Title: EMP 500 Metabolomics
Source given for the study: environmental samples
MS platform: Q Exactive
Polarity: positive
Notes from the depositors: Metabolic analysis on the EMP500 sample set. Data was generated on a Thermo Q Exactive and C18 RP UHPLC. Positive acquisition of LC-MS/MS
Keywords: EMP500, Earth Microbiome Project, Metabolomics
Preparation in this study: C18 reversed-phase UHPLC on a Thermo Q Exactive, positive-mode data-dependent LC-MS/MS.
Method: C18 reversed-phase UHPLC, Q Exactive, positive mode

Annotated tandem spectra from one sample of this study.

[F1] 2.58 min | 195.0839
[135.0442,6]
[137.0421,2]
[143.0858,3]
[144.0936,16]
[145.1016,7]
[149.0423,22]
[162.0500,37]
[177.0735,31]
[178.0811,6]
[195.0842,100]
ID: The ion is C11H15OS+. Confidence 1.00.
Peak formulas, by exact mass: 137.0421: C8H9S+ (loss of C3H6O); 143.0858: C11H11+ (loss of H4OS); 144.0936: C11H12+•; 145.1016: C11H13+ (loss of H2OS); 149.0423: C9H9S+ (loss of C2H6O); 162.0500: C10H10S+•; 177.0735: C11H13S+ (loss of H2O); 178.0811: C11H14S+•; 195.0842: C11H15OS+ precursor

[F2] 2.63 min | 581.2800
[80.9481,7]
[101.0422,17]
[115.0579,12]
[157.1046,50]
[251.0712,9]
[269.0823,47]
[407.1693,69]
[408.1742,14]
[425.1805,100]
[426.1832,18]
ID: Not annotated.

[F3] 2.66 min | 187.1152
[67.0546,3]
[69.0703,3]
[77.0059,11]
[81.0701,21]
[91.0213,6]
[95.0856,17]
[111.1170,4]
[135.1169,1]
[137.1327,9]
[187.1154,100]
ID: The ion is C10H19OS+. Confidence 0.99.
Peak formulas, by exact mass: 67.0546: C5H7+ (loss of C5H12OS); 69.0703: C5H9+ (loss of C5H10OS); 77.0059: C2H5OS+ (loss of C8H14); 81.0701: C6H9+ (loss of C4H10OS); 91.0213: C3H7OS+ (loss of C7H12); 95.0856: C7H11+ (loss of C3H8OS); 111.1170: C8H15+ (loss of C2H4OS); 135.1169: C10H15+ (loss of H4OS); 137.1327: C10H17+ (loss of H2OS); 187.1154: C10H19OS+ precursor

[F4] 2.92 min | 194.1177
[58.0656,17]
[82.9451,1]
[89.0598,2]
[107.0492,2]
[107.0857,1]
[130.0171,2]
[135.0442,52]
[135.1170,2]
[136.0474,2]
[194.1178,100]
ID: The ion is C11H16NO2+. Confidence 1.00.
Possible structures for C11H16NO2 [M]+ (probability): (4-carboxyphenyl)methyl-trimethylazanium, C[N+](C)(C)Cc1ccc(C(=O)O)cc1 (30%); none of these (70%)
Peak formulas, by exact mass: 58.0656: C3H8N+ (loss of C8H8O2); 107.0492: C7H7O+ (loss of C4H9NO); 135.0442: C8H7O2+ (loss of C3H9N); 135.1170: C10H15+ (loss of CHNO2); 194.1178: C11H16NO2+ precursor

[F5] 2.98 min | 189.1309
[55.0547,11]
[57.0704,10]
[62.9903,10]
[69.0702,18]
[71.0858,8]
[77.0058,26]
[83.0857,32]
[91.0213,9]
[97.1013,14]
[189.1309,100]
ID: C10H21OS+; most likely C10H20OS as [M+H]+. No structure assigned. Confidence 0.91.
Peak formulas, by exact mass: 55.0547: C4H7+ (loss of C6H14OS); 57.0704: C4H9+ (loss of C6H12OS); 62.9903: CH3OS+ (loss of C9H18); 69.0702: C5H9+ (loss of C5H12OS); 71.0858: C5H11+ (loss of C5H10OS); 77.0058: C2H5OS+ (loss of C8H16); 83.0857: C6H11+ (loss of C4H10OS); 91.0213: C3H7OS+ (loss of C7H14); 97.1013: C7H13+ (loss of C3H8OS); 189.1309: C10H21OS+ precursor

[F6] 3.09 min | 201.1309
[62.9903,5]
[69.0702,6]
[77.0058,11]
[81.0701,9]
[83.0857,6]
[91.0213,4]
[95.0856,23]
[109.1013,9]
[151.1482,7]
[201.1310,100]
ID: The ion is C11H21OS+. Confidence 0.99.
Peak formulas, by exact mass: 62.9903: CH3OS+ (loss of C10H18); 69.0702: C5H9+ (loss of C6H12OS); 77.0058: C2H5OS+ (loss of C9H16); 81.0701: C6H9+ (loss of C5H12OS); 83.0857: C6H11+ (loss of C5H10OS); 91.0213: C3H7OS+ (loss of C8H14); 95.0856: C7H11+ (loss of C4H10OS); 109.1013: C8H13+ (loss of C3H8OS); 151.1482: C11H19+ (loss of H2OS); 201.1310: C11H21OS+ precursor

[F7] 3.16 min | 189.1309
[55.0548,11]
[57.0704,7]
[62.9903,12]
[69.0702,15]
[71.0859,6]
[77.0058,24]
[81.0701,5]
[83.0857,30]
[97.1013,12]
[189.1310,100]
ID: C10H21OS+; most likely C10H20OS as [M+H]+. No structure assigned. Confidence 0.91.
Peak formulas, by exact mass: 55.0548: C4H7+ (loss of C6H14OS); 57.0704: C4H9+ (loss of C6H12OS); 62.9903: CH3OS+ (loss of C9H18); 69.0702: C5H9+ (loss of C5H12OS); 71.0859: C5H11+ (loss of C5H10OS); 77.0058: C2H5OS+ (loss of C8H16); 81.0701: C6H9+ (loss of C4H12OS); 83.0857: C6H11+ (loss of C4H10OS); 97.1013: C7H13+ (loss of C3H8OS); 189.1310: C10H21OS+ precursor

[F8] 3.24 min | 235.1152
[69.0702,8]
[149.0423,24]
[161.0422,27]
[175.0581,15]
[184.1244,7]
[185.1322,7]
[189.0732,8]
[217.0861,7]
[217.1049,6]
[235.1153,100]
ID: The ion is C14H19OS+. Confidence 0.99.
Peak formulas, by exact mass: 69.0702: C5H9+ (loss of C9H10OS); 149.0423: C9H9S+ (loss of C5H10O); 161.0422: C10H9S+ (loss of C4H10O); 175.0581: C11H11S+ (loss of C3H8O); 184.1244: C14H16+•; 185.1322: C14H17+ (loss of H2OS); 189.0732: C12H13S+ (loss of C2H6O); 217.1049: C14H17S+ (loss of H2O); 235.1153: C14H19OS+ precursor

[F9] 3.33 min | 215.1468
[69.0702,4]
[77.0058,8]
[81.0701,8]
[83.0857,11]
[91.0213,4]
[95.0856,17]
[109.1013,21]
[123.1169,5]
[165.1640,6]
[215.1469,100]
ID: C12H23OS+; most likely C12H22OS as [M+H]+. No structure assigned. Confidence 0.91.
Peak formulas, by exact mass: 69.0702: C5H9+ (loss of C7H14OS); 77.0058: C2H5OS+ (loss of C10H18); 81.0701: C6H9+ (loss of C6H14OS); 83.0857: C6H11+ (loss of C6H12OS); 91.0213: C3H7OS+ (loss of C9H16); 95.0856: C7H11+ (loss of C5H12OS); 109.1013: C8H13+ (loss of C4H10OS); 123.1169: C9H15+ (loss of C3H8OS); 165.1640: C12H21+ (loss of H2OS); 215.1469: C12H23OS+ precursor

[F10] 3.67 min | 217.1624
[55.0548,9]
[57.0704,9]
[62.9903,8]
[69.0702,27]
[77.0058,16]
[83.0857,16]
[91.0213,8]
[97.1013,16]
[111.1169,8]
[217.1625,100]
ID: C12H25OS+; most likely C12H24OS as [M+H]+. No structure assigned. Confidence 0.94.
Possible structures for C12H24OS [M+H]+ (probability): CCCCCCCCCCCC=S=O (in silico) (10%); none of these (90%)
Peak formulas, by exact mass: 55.0548: C4H7+ (loss of C8H18OS); 57.0704: C4H9+ (loss of C8H16OS); 62.9903: CH3OS+ (loss of C11H22); 69.0702: C5H9+ (loss of C7H16OS); 77.0058: C2H5OS+ (loss of C10H20); 83.0857: C6H11+ (loss of C6H14OS); 91.0213: C3H7OS+ (loss of C9H18); 97.1013: C7H13+ (loss of C5H12OS); 111.1169: C8H15+ (loss of C4H10OS); 217.1625: C12H25OS+ precursor

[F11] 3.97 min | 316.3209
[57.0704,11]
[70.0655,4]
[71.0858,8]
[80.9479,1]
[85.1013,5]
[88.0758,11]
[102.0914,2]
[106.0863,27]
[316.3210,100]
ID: The ion is C19H42NO2+. Confidence 1.00.
Peak formulas, by exact mass: 57.0704: C4H9+; 71.0858: C5H11+; 85.1013: C6H13+; 316.3210: C19H42NO2+ precursor

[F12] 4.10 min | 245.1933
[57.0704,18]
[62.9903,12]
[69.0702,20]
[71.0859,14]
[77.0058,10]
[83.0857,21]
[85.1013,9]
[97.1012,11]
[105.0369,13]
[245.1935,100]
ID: C14H29OS+; most likely C14H28OS as [M+H]+. No structure assigned. Confidence 0.80.
Peak formulas, by exact mass: 57.0704: C4H9+ (loss of C10H20OS); 62.9903: CH3OS+ (loss of C13H26); 69.0702: C5H9+ (loss of C9H20OS); 71.0859: C5H11+ (loss of C9H18OS); 77.0058: C2H5OS+ (loss of C12H24); 83.0857: C6H11+ (loss of C8H18OS); 85.1013: C6H13+ (loss of C8H16OS); 97.1012: C7H13+ (loss of C7H16OS); 105.0369: C4H9OS+ (loss of C10H20); 245.1935: C14H29OS+ precursor

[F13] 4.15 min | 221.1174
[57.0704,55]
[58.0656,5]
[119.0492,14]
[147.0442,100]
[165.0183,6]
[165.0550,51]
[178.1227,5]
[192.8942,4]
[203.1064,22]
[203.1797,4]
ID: The ion is C13H17O3+. Confidence 1.00.
Peak formulas, by exact mass: 57.0704: C4H9+ (loss of C9H8O3); 119.0492: C8H7O+ (loss of C5H10O2); 147.0442: C9H7O2+ (loss of C4H10O); 165.0550: C9H9O3+ (loss of C4H8); 203.1064: C13H15O2+ (loss of H2O)

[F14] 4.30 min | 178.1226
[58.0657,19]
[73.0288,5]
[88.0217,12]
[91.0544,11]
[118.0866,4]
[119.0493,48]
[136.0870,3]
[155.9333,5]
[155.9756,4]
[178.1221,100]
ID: The ion is C11H16NO+. Confidence 1.00.
Possible structures for C11H16NO [M]+ (probability): trimethyl(phenacyl)azanium, C[N+](C)(C)CC(=O)c1ccccc1 (40%); (2-formylphenyl)methyl-trimethylazanium, C[N+](C)(C)Cc1ccccc1C=O (14%); (3-formylphenyl)methyl-trimethylazanium, C[N+](C)(C)Cc1cccc(C=O)c1 (10%); (4-formylphenyl)methyl-trimethylazanium, C[N+](C)(C)Cc1ccc(C=O)cc1 (3%); none of these (33%)
Peak formulas, by exact mass: 58.0657: C3H8N+ (loss of C8H8O); 91.0544: C7H7+ (loss of C4H9NO); 119.0493: C8H7O+ (loss of C3H9N); 178.1221: C11H16NO+ precursor

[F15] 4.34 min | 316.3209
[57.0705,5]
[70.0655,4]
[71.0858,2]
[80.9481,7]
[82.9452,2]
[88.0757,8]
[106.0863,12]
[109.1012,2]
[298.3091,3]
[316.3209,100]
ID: The ion is C19H42NO2+. Confidence 0.99.
Peak formulas, by exact mass: 57.0705: C4H9+; 71.0858: C5H11+; 109.1012: C8H13+; 298.3091: C19H40NO+ (loss of H2O); 316.3209: C19H42NO2+ precursor

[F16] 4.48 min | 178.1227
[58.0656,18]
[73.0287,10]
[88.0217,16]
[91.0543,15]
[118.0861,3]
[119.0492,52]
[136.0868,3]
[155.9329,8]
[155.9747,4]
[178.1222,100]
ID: The ion is C11H16NO+. Confidence 1.00.
Possible structures for C11H16NO [M]+ (probability): trimethyl(phenacyl)azanium, C[N+](C)(C)CC(=O)c1ccccc1 (40%); (2-formylphenyl)methyl-trimethylazanium, C[N+](C)(C)Cc1ccccc1C=O (14%); (3-formylphenyl)methyl-trimethylazanium, C[N+](C)(C)Cc1cccc(C=O)c1 (10%); (4-formylphenyl)methyl-trimethylazanium, C[N+](C)(C)Cc1ccc(C=O)cc1 (3%); none of these (33%)
Peak formulas, by exact mass: 58.0656: C3H8N+ (loss of C8H8O); 91.0543: C7H7+ (loss of C4H9NO); 119.0492: C8H7O+ (loss of C3H9N); 178.1222: C11H16NO+ precursor

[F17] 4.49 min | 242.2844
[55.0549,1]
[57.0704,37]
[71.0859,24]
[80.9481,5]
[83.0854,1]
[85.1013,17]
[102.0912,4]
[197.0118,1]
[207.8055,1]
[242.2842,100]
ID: The ion is C16H36N+. Class: Organonitrogen compounds. Confidence 1.00.
Peak formulas, by exact mass: 57.0704: C4H9+ (loss of C12H27N); 71.0859: C5H11+ (loss of C11H25N); 85.1013: C6H13+ (loss of C10H23N); 242.2842: C16H36N+ precursor

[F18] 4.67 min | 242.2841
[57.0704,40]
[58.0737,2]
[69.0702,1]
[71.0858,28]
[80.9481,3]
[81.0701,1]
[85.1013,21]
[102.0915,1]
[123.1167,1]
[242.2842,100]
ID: The ion is C16H36N+. Class: Organonitrogen compounds. Confidence 1.00.
Peak formulas, by exact mass: 57.0704: C4H9+ (loss of C12H27N); 71.0858: C5H11+ (loss of C11H25N); 85.1013: C6H13+ (loss of C10H23N); 242.2842: C16H36N+ precursor

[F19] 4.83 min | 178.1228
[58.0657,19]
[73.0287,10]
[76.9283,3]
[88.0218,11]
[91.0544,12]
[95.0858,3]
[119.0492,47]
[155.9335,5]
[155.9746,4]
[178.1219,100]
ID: The ion is C11H16NO+. Confidence 1.00.
Possible structures for C11H16NO [M]+ (probability): trimethyl(phenacyl)azanium, C[N+](C)(C)CC(=O)c1ccccc1 (40%); (2-formylphenyl)methyl-trimethylazanium, C[N+](C)(C)Cc1ccccc1C=O (14%); (3-formylphenyl)methyl-trimethylazanium, C[N+](C)(C)Cc1cccc(C=O)c1 (10%); (4-formylphenyl)methyl-trimethylazanium, C[N+](C)(C)Cc1ccc(C=O)cc1 (3%); none of these (33%)
Peak formulas, by exact mass: 58.0657: C3H8N+ (loss of C8H8O); 91.0544: C7H7+ (loss of C4H9NO); 95.0858: C7H11+ (loss of C4H5NO); 119.0492: C8H7O+ (loss of C3H9N); 178.1219: C11H16NO+ precursor

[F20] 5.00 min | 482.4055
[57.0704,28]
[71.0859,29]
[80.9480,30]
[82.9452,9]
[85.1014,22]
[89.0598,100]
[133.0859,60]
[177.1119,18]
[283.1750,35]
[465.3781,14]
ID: C25H56NO7+; most likely C25H52O7 as [M+NH4]+. No structure assigned. Confidence 0.94.
Possible structures for C25H52O7 [M+NH4]+ (probability): CCCCCCCCCCCCCOCCOCCOCCOCCOCCOCCO (30%); CC(C)CCCCCCCCCCOCCOCCOCCOCCOCCOCCO (12%); none of these (58%)
Peak formulas, by exact mass: 57.0704: C4H9+; 71.0859: C5H11+; 85.1014: C6H13+; 283.1750: C12H27O7+ (loss of C13H29N); 465.3781: C25H53O7+ (loss of NH3)

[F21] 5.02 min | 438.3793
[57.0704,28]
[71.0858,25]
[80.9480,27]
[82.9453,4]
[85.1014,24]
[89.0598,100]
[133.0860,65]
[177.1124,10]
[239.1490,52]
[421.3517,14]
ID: C23H52NO6+; most likely C23H48O6 as [M+NH4]+. No structure assigned. Confidence 0.97.
Possible structures for C23H48O6 [M+NH4]+ (probability): 2-[2-[2-[2-(2-tridecoxyethoxy)ethoxy]ethoxy]ethoxy]ethanol, CCCCCCCCCCCCCOCCOCCOCCOCCOCCO (30%); none of these (70%)
Peak formulas, by exact mass: 57.0704: C4H9+; 71.0858: C5H11+; 85.1014: C6H13+; 239.1490: C10H23O6+ (loss of C13H29N); 421.3517: C23H49O6+ (loss of NH3)

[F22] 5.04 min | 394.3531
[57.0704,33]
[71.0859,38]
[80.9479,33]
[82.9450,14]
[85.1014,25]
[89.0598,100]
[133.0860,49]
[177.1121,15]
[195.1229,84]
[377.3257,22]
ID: C21H48NO5+; most likely C21H44O5 as [M+NH4]+. No structure assigned. Class: Organooxygen compounds. Confidence 0.97.
Possible structures for C21H44O5 [M+NH4]+ (probability): 2-[2-[2-(2-tridecoxyethoxy)ethoxy]ethoxy]ethanol, CCCCCCCCCCCCCOCCOCCOCCOCCO (30%); 2-[2-[2-[2-(11-methyldodecoxy)ethoxy]ethoxy]ethoxy]ethanol, CC(C)CCCCCCCCCCOCCOCCOCCOCCO (5%); none of these (65%)
Peak formulas, by exact mass: 57.0704: C4H9+; 71.0859: C5H11+; 85.1014: C6H13+; 195.1229: C8H19O5+ (loss of C13H29N); 377.3257: C21H45O5+ (loss of NH3)

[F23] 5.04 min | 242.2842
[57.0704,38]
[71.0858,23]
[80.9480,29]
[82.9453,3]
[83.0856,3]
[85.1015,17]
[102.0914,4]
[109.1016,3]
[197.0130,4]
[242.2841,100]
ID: The ion is C16H36N+. Confidence 1.00.
Peak formulas, by exact mass: 57.0704: C4H9+ (loss of C12H27N); 71.0858: C5H11+ (loss of C11H25N); 83.0856: C6H11+ (loss of C10H25N); 85.1015: C6H13+ (loss of C10H23N); 242.2841: C16H36N+ precursor

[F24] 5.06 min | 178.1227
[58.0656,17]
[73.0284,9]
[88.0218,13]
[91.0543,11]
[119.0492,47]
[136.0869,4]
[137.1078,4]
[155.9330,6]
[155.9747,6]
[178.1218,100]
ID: The ion is C11H16NO+. Confidence 1.00.
Possible structures for C11H16NO [M]+ (probability): trimethyl(phenacyl)azanium, C[N+](C)(C)CC(=O)c1ccccc1 (40%); (2-formylphenyl)methyl-trimethylazanium, C[N+](C)(C)Cc1ccccc1C=O (14%); (3-formylphenyl)methyl-trimethylazanium, C[N+](C)(C)Cc1cccc(C=O)c1 (10%); (4-formylphenyl)methyl-trimethylazanium, C[N+](C)(C)Cc1ccc(C=O)cc1 (3%); none of these (33%)
Peak formulas, by exact mass: 58.0656: C3H8N+ (loss of C8H8O); 91.0543: C7H7+ (loss of C4H9NO); 119.0492: C8H7O+ (loss of C3H9N); 178.1218: C11H16NO+ precursor

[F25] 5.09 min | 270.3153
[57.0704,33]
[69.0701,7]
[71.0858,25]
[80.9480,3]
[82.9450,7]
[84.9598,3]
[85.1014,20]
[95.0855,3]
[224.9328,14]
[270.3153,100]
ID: The ion is C18H40N+. Confidence 1.00.
Peak formulas, by exact mass: 57.0704: C4H9+; 69.0701: C5H9+; 71.0858: C5H11+ (loss of C13H29N); 85.1014: C6H13+ (loss of C12H27N); 270.3153: C18H40N+ precursor

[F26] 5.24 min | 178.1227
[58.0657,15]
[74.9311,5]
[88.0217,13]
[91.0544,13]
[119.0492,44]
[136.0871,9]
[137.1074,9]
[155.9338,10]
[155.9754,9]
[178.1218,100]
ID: The ion is C11H16NO+. Confidence 1.00.
Possible structures for C11H16NO [M]+ (probability): trimethyl(phenacyl)azanium, C[N+](C)(C)CC(=O)c1ccccc1 (40%); (2-formylphenyl)methyl-trimethylazanium, C[N+](C)(C)Cc1ccccc1C=O (14%); (3-formylphenyl)methyl-trimethylazanium, C[N+](C)(C)Cc1cccc(C=O)c1 (10%); (4-formylphenyl)methyl-trimethylazanium, C[N+](C)(C)Cc1ccc(C=O)cc1 (3%); none of these (33%)
Peak formulas, by exact mass: 58.0657: C3H8N+ (loss of C8H8O); 91.0544: C7H7+ (loss of C4H9NO); 119.0492: C8H7O+ (loss of C3H9N); 178.1218: C11H16NO+ precursor

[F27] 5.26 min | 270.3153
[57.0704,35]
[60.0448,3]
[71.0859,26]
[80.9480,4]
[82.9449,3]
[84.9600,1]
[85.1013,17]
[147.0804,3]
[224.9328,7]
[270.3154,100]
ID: The ion is C18H40N+. Class: Organonitrogen compounds. Confidence 1.00.
Peak formulas, by exact mass: 57.0704: C4H9+; 71.0859: C5H11+ (loss of C13H29N); 85.1013: C6H13+ (loss of C12H27N); 270.3154: C18H40N+ precursor

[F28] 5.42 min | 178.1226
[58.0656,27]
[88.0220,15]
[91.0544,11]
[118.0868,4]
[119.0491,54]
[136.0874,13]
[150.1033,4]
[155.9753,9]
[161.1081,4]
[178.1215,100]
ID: The ion is C11H16NO+. Confidence 1.00.
Possible structures for C11H16NO [M]+ (probability): trimethyl(phenacyl)azanium, C[N+](C)(C)CC(=O)c1ccccc1 (40%); (2-formylphenyl)methyl-trimethylazanium, C[N+](C)(C)Cc1ccccc1C=O (14%); (3-formylphenyl)methyl-trimethylazanium, C[N+](C)(C)Cc1cccc(C=O)c1 (10%); (4-formylphenyl)methyl-trimethylazanium, C[N+](C)(C)Cc1ccc(C=O)cc1 (3%); none of these (33%)
Peak formulas, by exact mass: 58.0656: C3H8N+ (loss of C8H8O); 91.0544: C7H7+ (loss of C4H9NO); 119.0491: C8H7O+ (loss of C3H9N); 136.0874: C9H12O+•; 178.1215: C11H16NO+ precursor

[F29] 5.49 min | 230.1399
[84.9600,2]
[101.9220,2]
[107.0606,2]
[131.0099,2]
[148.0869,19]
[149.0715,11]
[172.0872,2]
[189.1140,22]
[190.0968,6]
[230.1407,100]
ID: The ion is C12H16N5+. Confidence 1.00.
Peak formulas, by exact mass: 107.0606: C6H7N2+ (loss of C6H9N3); 148.0869: C8H10N3+ (loss of C4H6N2); 172.0872: C10H10N3+ (loss of C2H6N2); 189.1140: C10H13N4+ (loss of C2H3N); 230.1407: C12H16N5+ precursor

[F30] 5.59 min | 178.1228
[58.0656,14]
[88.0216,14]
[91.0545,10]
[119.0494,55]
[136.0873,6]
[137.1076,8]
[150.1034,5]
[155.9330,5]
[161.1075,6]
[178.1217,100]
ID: The ion is C11H16NO+. Confidence 1.00.
Possible structures for C11H16NO [M]+ (probability): trimethyl(phenacyl)azanium, C[N+](C)(C)CC(=O)c1ccccc1 (40%); (2-formylphenyl)methyl-trimethylazanium, C[N+](C)(C)Cc1ccccc1C=O (14%); (3-formylphenyl)methyl-trimethylazanium, C[N+](C)(C)Cc1cccc(C=O)c1 (10%); (4-formylphenyl)methyl-trimethylazanium, C[N+](C)(C)Cc1ccc(C=O)cc1 (3%); none of these (33%)
Peak formulas, by exact mass: 58.0656: C3H8N+ (loss of C8H8O); 91.0545: C7H7+ (loss of C4H9NO); 119.0494: C8H7O+ (loss of C3H9N); 136.0873: C9H12O+•; 178.1217: C11H16NO+ precursor

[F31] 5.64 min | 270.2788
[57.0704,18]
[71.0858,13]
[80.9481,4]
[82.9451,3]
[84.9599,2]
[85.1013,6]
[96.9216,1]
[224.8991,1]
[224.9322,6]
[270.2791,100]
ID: The ion is C17H36NO+. Confidence 0.99.
Peak formulas, by exact mass: 57.0704: C4H9+; 71.0858: C5H11+ (loss of C12H25NO); 85.1013: C6H13+ (loss of C11H23NO); 270.2791: C17H36NO+ precursor

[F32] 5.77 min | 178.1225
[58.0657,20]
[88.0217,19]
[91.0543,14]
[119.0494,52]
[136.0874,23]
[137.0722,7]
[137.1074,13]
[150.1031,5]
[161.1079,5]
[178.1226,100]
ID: The ion is C11H16NO+. Confidence 1.00.
Possible structures for C11H16NO [M]+ (probability): trimethyl(phenacyl)azanium, C[N+](C)(C)CC(=O)c1ccccc1 (40%); (2-formylphenyl)methyl-trimethylazanium, C[N+](C)(C)Cc1ccccc1C=O (14%); (3-formylphenyl)methyl-trimethylazanium, C[N+](C)(C)Cc1cccc(C=O)c1 (10%); (4-formylphenyl)methyl-trimethylazanium, C[N+](C)(C)Cc1ccc(C=O)cc1 (3%); none of these (33%)
Peak formulas, by exact mass: 58.0657: C3H8N+ (loss of C8H8O); 91.0543: C7H7+ (loss of C4H9NO); 119.0494: C8H7O+ (loss of C3H9N); 136.0874: C9H12O+•; 150.1031: C10H14O+•; 178.1226: C11H16NO+ precursor

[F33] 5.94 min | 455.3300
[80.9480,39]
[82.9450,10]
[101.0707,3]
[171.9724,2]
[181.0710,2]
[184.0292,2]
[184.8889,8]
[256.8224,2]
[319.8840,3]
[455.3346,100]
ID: No confident match or formula.

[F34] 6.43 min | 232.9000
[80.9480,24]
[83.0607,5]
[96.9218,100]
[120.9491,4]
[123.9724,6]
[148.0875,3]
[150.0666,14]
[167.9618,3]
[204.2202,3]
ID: Unassigned.

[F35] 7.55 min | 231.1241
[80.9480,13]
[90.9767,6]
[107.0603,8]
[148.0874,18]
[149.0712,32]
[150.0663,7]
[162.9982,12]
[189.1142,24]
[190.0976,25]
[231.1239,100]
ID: The ion is C12H15N4O+. Confidence 0.99.
Peak formulas, by exact mass: 107.0603: C6H7N2+ (loss of C6H8N2O); 148.0874: C8H10N3+ (loss of C4H5NO); 149.0712: C8H9N2O+ (loss of C4H6N2); 150.0663: C7H8N3O+ (loss of C5H7N); 189.1142: C10H13N4+ (loss of C2H2O); 190.0976: C10H12N3O+ (loss of C2H3N); 231.1239: C12H15N4O+ precursor

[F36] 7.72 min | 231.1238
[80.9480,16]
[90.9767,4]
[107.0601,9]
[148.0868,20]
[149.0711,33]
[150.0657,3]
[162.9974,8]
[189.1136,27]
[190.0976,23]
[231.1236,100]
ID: The ion is C12H15N4O+. Confidence 1.00.
Peak formulas, by exact mass: 107.0601: C6H7N2+ (loss of C6H8N2O); 148.0868: C8H10N3+ (loss of C4H5NO); 149.0711: C8H9N2O+ (loss of C4H6N2); 150.0657: C7H8N3O+ (loss of C5H7N); 189.1136: C10H13N4+ (loss of C2H2O); 190.0976: C10H12N3O+ (loss of C2H3N); 231.1236: C12H15N4O+ precursor

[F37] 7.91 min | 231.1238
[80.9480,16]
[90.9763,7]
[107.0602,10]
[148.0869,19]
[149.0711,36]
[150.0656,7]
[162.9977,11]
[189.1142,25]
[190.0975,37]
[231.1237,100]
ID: The ion is C12H15N4O+. Confidence 0.99.
Peak formulas, by exact mass: 107.0602: C6H7N2+ (loss of C6H8N2O); 148.0869: C8H10N3+ (loss of C4H5NO); 149.0711: C8H9N2O+ (loss of C4H6N2); 150.0656: C7H8N3O+ (loss of C5H7N); 189.1142: C10H13N4+ (loss of C2H2O); 190.0975: C10H12N3O+ (loss of C2H3N); 231.1237: C12H15N4O+ precursor

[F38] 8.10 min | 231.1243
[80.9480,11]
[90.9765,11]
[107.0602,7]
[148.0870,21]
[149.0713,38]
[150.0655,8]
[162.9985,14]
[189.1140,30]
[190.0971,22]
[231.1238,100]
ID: The ion is C12H15N4O+. Confidence 0.99.
Peak formulas, by exact mass: 107.0602: C6H7N2+ (loss of C6H8N2O); 148.0870: C8H10N3+ (loss of C4H5NO); 149.0713: C8H9N2O+ (loss of C4H6N2); 150.0655: C7H8N3O+ (loss of C5H7N); 189.1140: C10H13N4+ (loss of C2H2O); 190.0971: C10H12N3O+ (loss of C2H3N); 231.1238: C12H15N4O+ precursor

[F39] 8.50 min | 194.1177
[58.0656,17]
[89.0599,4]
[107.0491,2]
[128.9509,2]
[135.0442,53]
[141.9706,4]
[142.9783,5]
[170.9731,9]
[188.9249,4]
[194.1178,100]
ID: The ion is C11H16NO2+. Confidence 0.99.
Possible structures (probability): 4-[2-(methylamino)propyl]benzoic acid, CNC(C)Cc1ccc(C(=O)O)cc1 as [M+H]+ (6%); 3,4-Methylenedioxy-N-methylamphetamine (MDMA), CNC(C)Cc1ccc2c(c1)OCO2 as [M+H]+ (6%); (4-carboxyphenyl)methyl-trimethylazanium, C[N+](C)(C)Cc1ccc(C(=O)O)cc1 as [M]+ (5%); none of these (83%)
Peak formulas, by exact mass: 58.0656: C3H8N+ (loss of C8H8O2); 107.0491: C7H7O+ (loss of C4H9NO); 135.0442: C8H7O2+ (loss of C3H9N); 194.1178: C11H16NO2+ precursor
